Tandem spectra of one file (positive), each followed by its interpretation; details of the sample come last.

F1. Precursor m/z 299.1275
> 30 % at m/z 107.050 [C7H7O+],133.065 [C9H9O+],145.065 [C10H9O+].
5–30 % at m/z 105.070 [C8H9+],108.051,134.068,159.083,245.095,248.080,263.105.
≤ 5 % at m/z 217.103.
Assignment: Putatively Enterolactone (C18H18O4, [M+H]+): O=C1OCC(Cc2cccc(O)c2)C1Cc1cccc(O)c1. Belongs to Lignans, neolignans and related compounds / Furanoid lignans. Retention time: 4.5 min.

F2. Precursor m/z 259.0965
> 30 % at m/z 121.065 [C8H9O+],149.060 [C9H9O2+].
5–30 % at m/z 91.054 [C7H7+ benzyl/tropylium],93.071 [C7H9+],103.055 [C8H7+],119.049 [C8H7O+],122.068,137.060 [C8H9O2+],147.043 [C9H7O2+],165.053,213.090 [C14H13O2+],226.067.
≤ 5 % at m/z 137.024 [C7H5O3+],214.216.
Assignment: O-Desmethylangolensin, CC(C(=O)c1ccc(O)cc1O)c1ccc(O)cc1; C15H14O4, [M+H]+. No standard was run. Class: Stilbenes. Retention time: 4.6 min.
Structure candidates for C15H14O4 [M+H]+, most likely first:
93% O-Desmethylangolensin, CC(C(=O)c1ccc(O)cc1O)c1ccc(O)cc1
7% something else

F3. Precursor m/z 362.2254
> 30 % at m/z 165.049 [C8H9N2S+].
5–30 % at m/z 164.039,166.053,345.199 [C20H29N2OS+],362.224 [precursor].
≤ 5 % at m/z 346.202.
Assignment: Level 4: C20H31N3OS | [M+H]+. Retention time: 4.8 min.

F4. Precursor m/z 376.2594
> 30 % at m/z 302.186 [C17H24N3O2+],376.259 [precursor].
5–30 % at m/z 209.128 [C11H17N2O2+],218.129 [C12H16N3O+],275.175 [C16H23N2O2+],292.202 [C16H26N3O2+],293.187 [C16H25N2O3+],303.189.
≤ 5 % at m/z 125.071 [C6H9N2O+],126.056 [C6H8NO2+],191.119 [C11H15N2O+],208.146,210.131,219.115,274.191 [C16H24N3O+],276.180,294.191,358.250 [C21H32N3O2+].
Assignment: Ion formula C21H34N3O3+; adduct and structure open. Class: Benzene and substituted derivatives. Retention time: 5.5 min.

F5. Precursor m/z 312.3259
> 30 % at m/z 312.326 [precursor].
5–30 % at m/z 88.075 [C4H10NO+],102.091 [C5H12NO+].
≤ 5 % at m/z 74.060 [C3H8NO+],83.088,95.085 [C7H11+],107.089,111.081 [C7H11O+],116.106 [C6H14NO+],121.098,130.122,179.066,181.085,191.182,214.218,237.108,242.248 [C15H32NO+],251.124.
Assignment: Likely formula C20H41NO ([M+H]+, ion C20H42NO+). Class: Fatty Acyls. Retention time: 9.1 min.
Structure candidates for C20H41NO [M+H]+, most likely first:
10% Icosanamide, CCCCCCCCCCCCCCCCCCCC(N)=O
90% something else

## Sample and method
Acquired on: maXis
Preparation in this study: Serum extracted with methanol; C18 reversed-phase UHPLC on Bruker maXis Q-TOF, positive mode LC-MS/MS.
Run type: standard
Study: SD Zoo - Rhino serum - 2020
Accession: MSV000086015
